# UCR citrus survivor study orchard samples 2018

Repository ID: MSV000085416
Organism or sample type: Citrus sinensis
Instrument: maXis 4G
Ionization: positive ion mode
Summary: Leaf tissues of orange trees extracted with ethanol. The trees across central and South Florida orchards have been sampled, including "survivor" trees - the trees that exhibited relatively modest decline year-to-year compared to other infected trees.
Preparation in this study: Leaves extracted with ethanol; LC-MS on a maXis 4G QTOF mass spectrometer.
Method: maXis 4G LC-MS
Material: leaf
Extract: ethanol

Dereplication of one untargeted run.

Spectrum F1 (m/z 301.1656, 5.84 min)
  [269.1381, 156] C14H21O5+ (loss of CH4O)
  [256.1266, 109]
  [255.1227, 779] C13H19O5+ (loss of C2H6O)
  [242.1478, 141]
  [241.1415, 495]
  [231.1006, 124] C14H15O3+ (loss of CH10O3)
  [229.0858, 86]
  [227.1270, 494] C12H19O4+ (loss of C3H6O2)
  [223.0997, 190]
  [209.1174, 91] C12H17O3+ (loss of C3H8O3)
  [199.0978, 110]
  [196.1066, 112]
  [195.1026, 999] C11H15O3+ (loss of C4H10O3)
  [182.1224, 105]
  [181.1237, 323]
  [181.0869, 213] C10H13O3+ (loss of C5H12O3)
  [175.0388, 262]
  [167.1067, 766] C10H15O2+ (loss of C5H10O4)
  [167.0705, 96] C9H11O3+ (loss of C6H14O3)
  [163.0764, 408]
  [153.0910, 428] C9H13O2+ (loss of C6H12O4)
  [149.0597, 800] C9H9O2+ (loss of C6H16O4)
  [139.0745, 326] C8H11O2+ (loss of C7H14O4)
  [135.0798, 453] C9H11O+ (loss of C6H14O5)
  [121.0651, 744] C8H9O+ (loss of C7H16O5)
  [107.0843, 170]
  [95.0862, 103] C7H11+
  [93.0700, 933] C7H9+
Call: Ion C15H25O6+, likely [M+H]+ of C15H24O6; structure open. Confidence 0.97.

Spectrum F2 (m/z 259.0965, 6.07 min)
  [259.0963, 999] C15H15O4+ precursor
  [245.0768, 11]
  [244.0727, 49] C14H12O4+•
  [243.1025, 10]
  [243.0634, 27]
  [241.0843, 11]
  [231.1021, 17] C14H15O3+ (loss of CO)
  [230.0533, 16]
  [229.0493, 243] C13H9O4+ (loss of C2H6)
  [228.0764, 27]
  [227.0708, 103] C14H11O3+ (loss of CH4O)
  [226.0626, 12]
  [218.0881, 10]
  [218.0518, 15]
  [217.0837, 22]
  [217.0476, 80]
  [213.0539, 19] C13H9O3+ (loss of C2H6O)
  [205.0505, 104] C11H9O4+ (loss of C4H6)
  [203.0310, 11]
  [202.0871, 12]
  [202.0270, 19]
  [201.0552, 45] C12H9O3+ (loss of C3H6O)
  [199.0742, 11]
  [198.0651, 18]
  [189.0535, 73]
  [177.0535, 17]
  [161.0592, 17] C10H9O2+ (loss of C5H6O2)
  [131.0512, 11]
Call: Ion C15H15O4+, likely [M+H]+ of C15H14O4; structure open. Likely class: Coumarins and derivatives. Confidence 0.90.
Chance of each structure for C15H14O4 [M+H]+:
- 0.24 Xanthoxyletin, COc1c2c(cc3oc(=O)ccc13)OC(C)(C)C=C2
- 0.07 5-Methoxyseselin, COc1cc2c(c3oc(=O)ccc13)C=CC(C)(C)O2
- 0.69 none of these

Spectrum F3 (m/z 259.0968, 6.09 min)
  [259.0970, 999] C15H15O4+ precursor
  [244.0715, 17]
  [243.0986, 10]
  [243.0665, 20]
  [241.0865, 6] C15H13O3+ (loss of H2O)
  [230.0550, 24]
  [229.0854, 6] C14H13O3+ (loss of CH2O)
  [229.0488, 127] C13H9O4+ (loss of C2H6)
  [228.0743, 9]
  [227.0696, 58] C14H11O3+ (loss of CH4O)
  [226.0623, 10]
  [217.0843, 8]
  [217.0483, 36]
  [213.0533, 13]
  [205.0503, 46] C11H9O4+ (loss of C4H6)
  [203.0670, 6]
  [203.0324, 23]
  [202.0618, 6]
  [202.0235, 7]
  [201.0559, 27]
  [199.0761, 9] C13H11O2+ (loss of C2H4O2)
  [189.0550, 43] C11H9O3+ (loss of C4H6O)
  [187.0394, 9] C11H7O3+ (loss of C4H8O)
  [177.0543, 12] C10H9O3+ (loss of C5H6O)
  [173.0582, 6]
  [171.0808, 9] C12H11O+ (loss of C3H4O3)
  [161.0606, 19] C10H9O2+ (loss of C5H6O2)
  [131.0497, 6] C9H7O+ (loss of C6H8O3)
Call: Ion C15H15O4+, likely [M+H]+ of C15H14O4; structure open. Likely class: Coumarins and derivatives. Confidence 0.91.
Chance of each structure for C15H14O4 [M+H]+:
- 0.24 Xanthoxyletin, COc1c2c(cc3oc(=O)ccc13)OC(C)(C)C=C2
- 0.07 5-Methoxyseselin, COc1cc2c(c3oc(=O)ccc13)C=CC(C)(C)O2
- 0.69 none of these

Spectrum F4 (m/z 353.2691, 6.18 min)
  [353.2694, 768] C21H37O4+ precursor
  [336.2613, 41]
  [335.2589, 234] C21H35O3+ (loss of H2O)
  [279.2294, 63]
  [263.2323, 31]
  [262.2261, 146]
  [261.2220, 999] C18H29O+ (loss of C3H8O3)
  [243.2125, 231]
  [233.2259, 45] C17H29+ (loss of C4H8O4)
  [187.1486, 65] C14H19+ (loss of C7H18O4)
  [177.1647, 31]
  [173.1319, 90] C13H17+ (loss of C8H20O4)
  [163.1488, 78] C12H19+ (loss of C9H18O4)
  [161.1327, 52] C12H17+ (loss of C9H20O4)
  [159.1185, 70]
  [149.1327, 117] C11H17+
  [147.1172, 52] C11H15+
  [145.1016, 59] C11H13+
  [137.1326, 62] C10H17+
  [135.1169, 132] C10H15+
  [133.1005, 51] C10H13+
  [123.1163, 114] C9H15+
  [121.1005, 111] C9H13+
  [109.1014, 166] C8H13+
  [107.0852, 66] C8H11+
  [95.0856, 145] C7H11+
  [93.0694, 68] C7H9+
  [81.0697, 139] C6H9+
Call: The ion is C21H37O4+. Likely class: Fatty Acyls. Confidence 1.00.

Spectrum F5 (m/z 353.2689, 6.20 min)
  [353.2696, 761] C21H37O4+ precursor
  [335.2586, 260] C21H35O3+ (loss of H2O)
  [279.2346, 114]
  [262.2226, 214]
  [261.2212, 999] C18H29O+ (loss of C3H8O3)
  [243.2125, 209]
  [187.1499, 60]
  [173.1337, 104]
  [163.1484, 91] C12H19+ (loss of C9H18O4)
  [161.1338, 70]
  [159.1169, 119] C12H15+ (loss of C9H22O4)
  [153.1275, 61] C10H17O+
  [149.1333, 130] C11H17+
  [147.1162, 80] C11H15+
  [145.1035, 124]
  [137.1322, 62] C10H17+
  [135.1176, 168] C10H15+
  [133.1014, 96] C10H13+
  [131.0839, 102]
  [123.1171, 127] C9H15+
  [121.1021, 180] C9H13+
  [119.0864, 63] C9H11+
  [109.1015, 227] C8H13+
  [107.0856, 65] C8H11+
  [95.0860, 285] C7H11+
  [93.0706, 63] C7H9+
  [83.0846, 60] C6H11+
  [81.0700, 206] C6H9+
Call: The ion is C21H37O4+. Likely class: Fatty Acyls. Confidence 1.00.

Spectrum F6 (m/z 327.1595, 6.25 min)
  [327.1608, 999] C20H23O4+ precursor
  [298.1178, 32]
  [297.1121, 188] C18H17O4+ (loss of C2H6)
  [286.1159, 36]
  [285.1124, 176] C17H17O4+ (loss of C3H6)
  [272.0996, 29]
  [271.0963, 243] C16H15O4+ (loss of C4H8)
  [259.0988, 54]
  [256.0719, 26]
  [255.0639, 91]
  [253.1180, 23]
  [253.0849, 62]
  [241.0802, 23]
  [241.0491, 103] C14H9O4+ (loss of C6H14)
  [240.0715, 51]
  [239.0706, 246] C15H11O3+ (loss of C5H12O)
  [231.0662, 28] C13H11O4+ (loss of C7H12)
  [227.0695, 60] C14H11O3+ (loss of C6H12O)
  [225.0908, 28] C15H13O2+ (loss of C5H10O2)
  [212.0798, 33]
  [211.0748, 58] C14H11O2+ (loss of C6H12O2)
  [203.0334, 64] C11H7O4+ (loss of C9H16)
  [202.1029, 24]
  [201.0550, 30] C12H9O3+ (loss of C8H14O)
  [183.0797, 47] C13H11O+ (loss of C7H12O3)
  [171.0810, 34] C12H11O+ (loss of C8H12O3)
  [157.0630, 34]
  [155.0860, 42] C12H11+ (loss of C8H12O4)
Call: Ion C20H23O4+, likely [M+H]+ of C20H22O4; structure open. Confidence 0.97.
Chance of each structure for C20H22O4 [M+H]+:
- 0.29 Dentatin, C=CC(C)(C)c1c2c(c(OC)c3ccc(=O)oc13)C=CC(C)(C)O2
- 0.17 C=CC(C)(C)c1c(OC)c2c(c3ccc(=O)oc13)OC(C)(C)C=C2
- 0.54 none of these

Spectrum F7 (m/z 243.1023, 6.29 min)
  [243.1028, 999] C15H15O3+ precursor
  [215.0760, 41]
  [212.0883, 23]
  [211.0730, 53]
  [203.0710, 79] C12H11O3+ (loss of C3H4)
  [202.0618, 37]
  [201.0530, 208]
  [199.0760, 25]
  [190.0591, 120]
  [189.0554, 651] C11H9O3+ (loss of C4H6)
  [187.0736, 31]
  [187.0398, 125] C11H7O3+ (loss of C4H8)
  [185.0590, 53] C12H9O2+ (loss of C3H6O)
  [181.0685, 34]
  [177.0619, 32]
  [175.0394, 158] C10H7O3+ (loss of C5H8)
  [174.0625, 43]
  [173.0603, 129] C11H9O2+ (loss of C4H6O)
  [164.0666, 23]
  [161.0601, 29] C10H9O2+ (loss of C5H6O)
  [159.0449, 155] C10H7O2+ (loss of C5H8O)
  [147.0429, 36]
  [145.0644, 59] C10H9O+ (loss of C5H6O2)
  [144.0574, 30]
  [132.0524, 27]
  [131.0498, 257] C9H7O+ (loss of C6H8O2)
  [128.0614, 43]
  [115.0529, 63]
Call: The ion is C15H15O3+. Likely class: Coumarins and derivatives. Confidence 1.00.

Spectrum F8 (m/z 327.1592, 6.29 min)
  [327.1607, 999] C20H23O4+ precursor
  [325.2410, 27]
  [325.1649, 39]
  [298.1149, 44]
  [297.1129, 200] C18H17O4+ (loss of C2H6)
  [286.1197, 29]
  [285.1144, 191]
  [273.1108, 29]
  [272.0981, 44]
  [271.0975, 235] C16H15O4+ (loss of C4H8)
  [259.0987, 96]
  [257.0788, 43]
  [255.0647, 90] C15H11O4+ (loss of C5H12)
  [253.0861, 76] C16H13O3+ (loss of C4H10O)
  [241.0848, 41]
  [241.0506, 115] C14H9O4+ (loss of C6H14)
  [239.0710, 264] C15H11O3+ (loss of C5H12O)
  [229.0518, 34]
  [228.0773, 29] C14H12O3+•
  [227.0688, 29]
  [225.0938, 31]
  [223.1119, 26] C16H15O+ (loss of C4H8O3)
  [217.0457, 31]
  [213.0567, 52]
  [211.0742, 41]
  [203.0345, 33] C11H7O4+ (loss of C9H16)
  [197.0950, 31]
  [128.0610, 28]
Call: Ion C20H23O4+, likely [M+H]+ of C20H22O4; structure open. Confidence 0.97.
Chance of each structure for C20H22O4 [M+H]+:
- 0.29 Dentatin, C=CC(C)(C)c1c2c(c(OC)c3ccc(=O)oc13)C=CC(C)(C)O2
- 0.17 C=CC(C)(C)c1c(OC)c2c(c3ccc(=O)oc13)OC(C)(C)C=C2
- 0.54 none of these

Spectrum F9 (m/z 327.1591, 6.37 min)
  [327.1594, 999] C20H23O4+ precursor
  [325.2346, 65]
  [325.1655, 44]
  [299.1240, 25]
  [297.1126, 127] C18H17O4+ (loss of C2H6)
  [286.1130, 20]
  [285.1136, 173]
  [271.0952, 223]
  [269.0810, 29] C16H13O4+ (loss of C4H10)
  [268.0798, 39]
  [259.0956, 59] C15H15O4+ (loss of C5H8)
  [255.0654, 63] C15H11O4+ (loss of C5H12)
  [253.0868, 41] C16H13O3+ (loss of C4H10O)
  [241.0498, 101] C14H9O4+ (loss of C6H14)
  [239.0701, 311] C15H11O3+ (loss of C5H12O)
  [235.0749, 28]
  [229.0479, 33]
  [225.0900, 67]
  [217.0505, 97] C12H9O4+ (loss of C8H14)
  [213.0558, 57]
  [211.0739, 52]
  [203.0342, 44] C11H7O4+ (loss of C9H16)
  [197.0926, 30]
  [184.0526, 26]
  [183.0808, 43] C13H11O+ (loss of C7H12O3)
  [168.0591, 23]
  [155.0848, 34] C12H11+ (loss of C8H12O4)
  [128.0598, 28]
Call: Ion C20H23O4+, likely [M+H]+ of C20H22O4; structure open. Confidence 0.96.
Chance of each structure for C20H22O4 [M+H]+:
- 0.29 Dentatin, C=CC(C)(C)c1c2c(c(OC)c3ccc(=O)oc13)C=CC(C)(C)O2
- 0.17 C=CC(C)(C)c1c(OC)c2c(c3ccc(=O)oc13)OC(C)(C)C=C2
- 0.54 none of these

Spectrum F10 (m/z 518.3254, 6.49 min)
  [518.3239, 999] C26H49NO7P+ precursor
  [501.3062, 39]
  [500.3109, 82]
  [442.2385, 27]
  [326.2344, 26]
  [325.2395, 125]
  [265.0874, 59]
  [261.2207, 26]
  [260.0917, 28]
  [259.0973, 252] C15H15O4+
  [251.1954, 38]
  [243.1016, 32]
  [233.1854, 24]
  [229.0836, 40] C7H18O6P+
  [205.0498, 23]
  [195.0676, 23]
  [185.0774, 56]
  [184.0741, 920] C5H15NO4P+
  [181.0260, 28]
  [177.0547, 85] C10H9O3+
  [166.0616, 48]
  [163.0123, 23]
  [124.9991, 122] C2H6O4P+
  [123.1143, 21]
  [105.1116, 41]
  [104.1073, 350] C5H14NO+
  [95.0835, 33]
  [86.0970, 60] C5H12N+
Call: lysophosphatidylcholine; LPC 18:3; C26H48NO7P; [M+H]+.

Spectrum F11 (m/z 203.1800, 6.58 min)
  [203.1792, 999] C15H23+ precursor
  [192.0672, 79]
  [192.0395, 140]
  [191.0638, 56]
  [187.0637, 77]
  [186.0583, 53]
  [179.0460, 55]
  [177.0575, 104]
  [173.1359, 55]
  [171.0810, 59]
  [169.0503, 74]
  [169.0204, 71]
  [161.1342, 133]
  [160.0456, 55]
  [147.1173, 951] C11H15+ (loss of C4H8)
  [133.1022, 122] C10H13+ (loss of C5H10)
  [128.9508, 188]
  [121.0989, 79]
  [119.0831, 154]
  [111.0779, 61]
  [109.1009, 181] C8H13+ (loss of C7H10)
  [107.0848, 109] C8H11+ (loss of C7H12)
  [105.0710, 119]
  [97.9946, 61]
  [96.0875, 74]
  [93.0674, 90]
  [91.0555, 82]
  [82.0714, 53]
Call: The ion is C15H23+. Confidence 0.98.

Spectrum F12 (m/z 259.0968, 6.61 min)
  [259.0970, 999] C15H15O4+ precursor
  [244.0733, 33] C14H12O4+•
  [243.1017, 16]
  [243.0642, 24]
  [231.1026, 9] C14H15O3+ (loss of CO)
  [231.0613, 14]
  [230.0536, 25]
  [229.0502, 196] C13H9O4+ (loss of C2H6)
  [228.0715, 17]
  [227.0700, 79] C14H11O3+ (loss of CH4O)
  [226.0638, 12]
  [217.0867, 17] C13H13O3+ (loss of C2H2O)
  [217.0496, 59] C12H9O4+ (loss of C3H6)
  [216.0729, 12]
  [215.0331, 13] C12H7O4+ (loss of C3H8)
  [213.0549, 35] C13H9O3+ (loss of C2H6O)
  [205.0494, 48] C11H9O4+ (loss of C4H6)
  [203.0679, 15]
  [203.0355, 14]
  [202.0261, 22] C11H6O4+•
  [201.0554, 44] C12H9O3+ (loss of C3H6O)
  [190.0575, 12]
  [189.0550, 66] C11H9O3+ (loss of C4H6O)
  [187.0401, 16]
  [177.0547, 14] C10H9O3+ (loss of C5H6O)
  [173.0584, 12]
  [161.0596, 16] C10H9O2+ (loss of C5H6O2)
  [145.0653, 11] C10H9O+ (loss of C5H6O3)
Call: The ion is C15H15O4+. Likely class: Coumarins and derivatives. Confidence 1.00.

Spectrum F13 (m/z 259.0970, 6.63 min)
  [259.0974, 999] C15H15O4+ precursor
  [244.0738, 31] C14H12O4+•
  [243.1027, 13]
  [243.0665, 28]
  [231.1026, 12]
  [230.0550, 32]
  [229.0841, 17]
  [229.0500, 185] C13H9O4+ (loss of C2H6)
  [228.0712, 12]
  [227.0694, 67] C14H11O3+ (loss of CH4O)
  [226.0642, 13]
  [217.0853, 20] C13H13O3+ (loss of C2H2O)
  [217.0496, 64] C12H9O4+ (loss of C3H6)
  [213.0537, 24] C13H9O3+ (loss of C2H6O)
  [206.0522, 11]
  [205.0490, 61] C11H9O4+ (loss of C4H6)
  [203.0715, 11]
  [203.0349, 9]
  [202.0262, 10]
  [201.0547, 23] C12H9O3+ (loss of C3H6O)
  [198.0687, 10]
  [189.0529, 40]
  [187.0376, 12]
  [177.0535, 14]
  [174.0314, 8]
  [173.0601, 10] C11H9O2+ (loss of C4H6O2)
  [161.0600, 7] C10H9O2+ (loss of C5H6O2)
  [128.0625, 8]
Call: Ion C15H15O4+, likely [M+H]+ of C15H14O4; structure open. Likely class: Coumarins and derivatives. Confidence 0.90.
Chance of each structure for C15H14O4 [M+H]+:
- 0.24 Xanthoxyletin, COc1c2c(cc3oc(=O)ccc13)OC(C)(C)C=C2
- 0.07 5-Methoxyseselin, COc1cc2c(c3oc(=O)ccc13)C=CC(C)(C)O2
- 0.69 none of these

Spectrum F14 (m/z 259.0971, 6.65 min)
  [259.0969, 999] C15H15O4+ precursor
  [244.0718, 49]
  [243.1034, 24]
  [243.0661, 31] C14H11O4+ (loss of CH4)
  [231.1039, 26]
  [231.0618, 22]
  [230.0535, 33]
  [229.0859, 18] C14H13O3+ (loss of CH2O)
  [229.0503, 272] C13H9O4+ (loss of C2H6)
  [228.0792, 27]
  [227.0708, 123] C14H11O3+ (loss of CH4O)
  [226.0631, 14]
  [218.0505, 14]
  [217.0881, 30]
  [217.0488, 97] C12H9O4+ (loss of C3H6)
  [215.0314, 13]
  [213.0556, 22] C13H9O3+ (loss of C2H6O)
  [205.0516, 104]
  [203.0721, 12]
  [203.0347, 26] C11H7O4+ (loss of C4H8)
  [202.0857, 14]
  [202.0235, 20]
  [201.0548, 50] C12H9O3+ (loss of C3H6O)
  [198.0676, 11]
  [189.0543, 80] C11H9O3+ (loss of C4H6O)
  [177.0545, 29] C10H9O3+ (loss of C5H6O)
  [173.0613, 16]
  [171.0795, 34]
Call: Ion C15H15O4+, likely [M+H]+ of C15H14O4; structure open. Likely class: Coumarins and derivatives. Confidence 0.90.
Chance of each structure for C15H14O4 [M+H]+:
- 0.24 Xanthoxyletin, COc1c2c(cc3oc(=O)ccc13)OC(C)(C)C=C2
- 0.07 5-Methoxyseselin, COc1cc2c(c3oc(=O)ccc13)C=CC(C)(C)O2
- 0.69 none of these

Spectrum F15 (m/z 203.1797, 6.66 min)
  [203.1799, 999] C15H23+ precursor
  [183.0392, 13]
  [177.0499, 11]
  [175.1502, 10]
  [172.0499, 9]
  [170.1542, 9]
  [161.1305, 47]
  [159.1195, 11]
  [148.1215, 22]
  [147.1174, 252] C11H15+ (loss of C4H8)
  [135.1186, 25]
  [134.1132, 11]
  [133.1014, 71] C10H13+ (loss of C5H10)
  [132.0909, 9]
  [123.1148, 21]
  [121.1004, 24] C9H13+ (loss of C6H10)
  [120.0922, 10]
  [119.0854, 55] C9H11+ (loss of C6H12)
  [110.1062, 13]
  [109.1016, 121] C8H13+ (loss of C7H10)
  [107.0855, 104] C8H11+ (loss of C7H12)
  [105.0708, 37] C8H9+ (loss of C7H14)
  [95.0850, 120] C7H11+ (loss of C8H12)
  [93.0700, 22] C7H9+ (loss of C8H14)
  [88.9706, 10]
  [85.1016, 10] C6H13+ (loss of C9H10)
  [81.0706, 35] C6H9+ (loss of C9H14)
  [79.0553, 22]
Call: The ion is C15H23+. Confidence 1.00.

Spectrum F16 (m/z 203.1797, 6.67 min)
  [203.1795, 999] C15H23+ precursor
  [192.0367, 17]
  [181.1236, 8]
  [175.1469, 19]
  [170.0519, 8]
  [168.0435, 8]
  [162.1351, 18]
  [161.1328, 55] C12H17+ (loss of C3H6)
  [149.1348, 17]
  [148.1193, 20]
  [147.1172, 210] C11H15+ (loss of C4H8)
  [135.1161, 15] C10H15+ (loss of C5H8)
  [133.1007, 64] C10H13+ (loss of C5H10)
  [123.1186, 24]
  [121.1014, 86] C9H13+ (loss of C6H10)
  [120.0901, 12]
  [119.0854, 54] C9H11+ (loss of C6H12)
  [117.0688, 8]
  [109.1011, 86] C8H13+ (loss of C7H10)
  [108.0902, 20]
  [107.0855, 121] C8H11+ (loss of C7H12)
  [105.0717, 38]
  [95.0853, 116] C7H11+ (loss of C8H12)
  [93.0692, 52] C7H9+ (loss of C8H14)
  [91.0541, 13] C7H7+ (loss of C8H16)
  [82.0727, 12]
  [81.0694, 55] C6H9+ (loss of C9H14)
  [79.0543, 22] C6H7+ (loss of C9H16)
Call: The ion is C15H23+. Confidence 1.00.

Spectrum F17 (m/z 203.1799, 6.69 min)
  [203.1799, 999] C15H23+ precursor
  [201.0736, 6]
  [175.1495, 28]
  [169.0511, 5]
  [161.1320, 40] C12H17+ (loss of C3H6)
  [159.0421, 5]
  [148.1197, 35]
  [147.1171, 211] C11H15+ (loss of C4H8)
  [145.1035, 12]
  [135.1174, 14] C10H15+ (loss of C5H8)
  [134.1051, 7]
  [133.1012, 40] C10H13+ (loss of C5H10)
  [123.1163, 21] C9H15+ (loss of C6H8)
  [121.1014, 30] C9H13+ (loss of C6H10)
  [119.0854, 42] C9H11+ (loss of C6H12)
  [110.1046, 7]
  [109.1014, 73] C8H13+ (loss of C7H10)
  [108.0878, 5]
  [107.0854, 80] C8H11+ (loss of C7H12)
  [106.0722, 5]
  [105.0690, 37] C8H9+ (loss of C7H14)
  [96.0892, 15]
  [95.0859, 104] C7H11+ (loss of C8H12)
  [94.0736, 7]
  [93.0695, 23] C7H9+ (loss of C8H14)
  [91.0536, 12] C7H7+ (loss of C8H16)
  [81.0698, 21] C6H9+ (loss of C9H14)
  [79.0554, 8]
Call: The ion is C15H23+. Confidence 1.00.

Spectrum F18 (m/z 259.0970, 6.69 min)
  [259.0972, 999] C15H15O4+ precursor
  [244.0719, 55]
  [243.0958, 13]
  [243.0662, 36] C14H11O4+ (loss of CH4)
  [231.1012, 11]
  [231.0644, 15] C13H11O4+ (loss of C2H4)
  [230.0554, 43]
  [229.0497, 325] C13H9O4+ (loss of C2H6)
  [227.0711, 97] C14H11O3+ (loss of CH4O)
  [226.0583, 11]
  [217.0875, 12]
  [217.0511, 77]
  [216.0777, 16]
  [214.0576, 11]
  [213.0546, 21] C13H9O3+ (loss of C2H6O)
  [206.0556, 13]
  [205.0500, 86] C11H9O4+ (loss of C4H6)
  [203.0316, 14]
  [202.0860, 17]
  [202.0283, 19]
  [201.0544, 63] C12H9O3+ (loss of C3H6O)
  [199.0772, 15]
  [193.0487, 15] C10H9O4+ (loss of C5H6)
  [189.0556, 71] C11H9O3+ (loss of C4H6O)
  [188.0460, 14]
  [177.0558, 19]
  [161.0583, 24]
  [128.0622, 11]
Call: Ion C15H15O4+, likely [M+H]+ of C15H14O4; structure open. Likely class: Coumarins and derivatives. Confidence 0.90.
Chance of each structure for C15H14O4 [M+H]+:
- 0.24 Xanthoxyletin, COc1c2c(cc3oc(=O)ccc13)OC(C)(C)C=C2
- 0.07 5-Methoxyseselin, COc1cc2c(c3oc(=O)ccc13)C=CC(C)(C)O2
- 0.69 none of these

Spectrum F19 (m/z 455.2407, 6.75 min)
  [455.2412, 999]
  [453.2353, 13]
  [392.2279, 16]
  [386.9250, 13]
  [380.8748, 12]
  [353.0971, 14]
  [307.1313, 12] C18H20NaO3+ (loss of C7H16O3)
  [294.1076, 14]
  [291.1918, 99]
  [280.2631, 12]
  [255.0642, 12]
  [236.0761, 12]
  [230.0900, 26]
  [230.0599, 16]
  [229.0867, 263] C14H13O3+
  [225.0807, 12]
  [216.0766, 14]
  [200.9858, 16]
  [197.0531, 14]
  [187.0364, 31] C9H8NaO3+
  [177.0623, 14]
  [175.0331, 12]
  [139.0742, 15]
  [137.0557, 21]
  [124.9945, 13]
  [123.0409, 14] C5H8NaO2+
  [107.0882, 18]
  [80.9452, 12]
Call: The ion is C25H36NaO6+. Confidence 0.93.

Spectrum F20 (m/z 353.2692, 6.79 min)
  [353.2691, 620] C21H37O4+ precursor
  [336.2612, 51]
  [335.2601, 241]
  [279.2323, 83] C18H31O2+ (loss of C3H6O2)
  [262.2258, 154]
  [261.2219, 999] C18H29O+ (loss of C3H8O3)
  [243.2115, 216] C18H27+ (loss of C3H10O4)
  [187.1483, 57] C14H19+ (loss of C7H18O4)
  [177.1645, 51] C13H21+ (loss of C8H16O4)
  [173.1332, 102] C13H17+ (loss of C8H20O4)
  [163.1483, 80] C12H19+ (loss of C9H18O4)
  [161.1324, 54] C12H17+ (loss of C9H20O4)
  [159.1172, 61] C12H15+ (loss of C9H22O4)
  [149.1326, 118] C11H17+
  [147.1170, 44] C11H15+
  [145.1018, 42] C11H13+
  [137.1320, 57] C10H17+
  [135.1170, 123] C10H15+
  [133.1011, 44] C10H13+
  [131.0852, 69] C10H11+
  [123.1170, 116] C9H15+
  [121.1018, 127] C9H13+
  [119.0851, 39]
  [109.1009, 155] C8H13+
  [107.0852, 59] C8H11+
  [95.0857, 133] C7H11+
  [93.0699, 51] C7H9+
  [81.0701, 155] C6H9+
Call: The ion is C21H37O4+. Likely class: Fatty Acyls. Confidence 1.00.

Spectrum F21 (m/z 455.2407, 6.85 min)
  [455.2414, 999] C25H36NaO6+ precursor
  [434.1200, 5]
  [388.2002, 5]
  [353.2147, 6]
  [347.1840, 10] C18H28NaO5+ (loss of C7H8O)
  [341.1246, 13]
  [327.1418, 6]
  [325.1713, 12]
  [319.0695, 6]
  [307.1964, 7]
  [307.1610, 9]
  [292.1949, 30]
  [291.1942, 154] C16H28NaO3+ (loss of C9H8O3)
  [269.1428, 6]
  [230.0908, 12]
  [229.0858, 143] C14H13O3+
  [225.1882, 7]
  [207.0628, 7] C9H12NaO4+
  [205.2001, 5]
  [205.0756, 7]
  [187.0368, 20] C9H8NaO3+
  [185.0610, 11]
  [165.1332, 6]
  [159.0453, 11]
  [147.0437, 6]
  [133.0603, 6]
  [118.0674, 6]
  [97.0659, 5]
Call: The ion is C25H36NaO6+. Confidence 0.94.

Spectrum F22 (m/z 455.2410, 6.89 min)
  [455.2409, 999] C25H36NaO6+ precursor
  [453.2789, 7]
  [386.7957, 7]
  [381.3406, 7]
  [348.1323, 7]
  [325.1654, 14] C17H25O6+ (loss of C8H11Na)
  [305.2792, 6]
  [297.2367, 7]
  [292.1982, 15]
  [291.1921, 130] C16H28NaO3+ (loss of C9H8O3)
  [251.2033, 9]
  [239.0876, 11]
  [231.0762, 6]
  [230.0914, 24]
  [229.0885, 85]
  [216.1851, 10]
  [214.0648, 6]
  [187.0384, 67] C11H7O3+
  [175.0357, 15] C8H8NaO3+
  [168.0026, 6]
  [166.0557, 7]
  [161.1285, 6]
  [159.0354, 6]
  [158.0743, 7]
  [148.0469, 13]
  [123.0371, 11]
  [85.1035, 7]
  [82.9476, 7]
Call: The ion is C25H36NaO6+. Confidence 0.90.
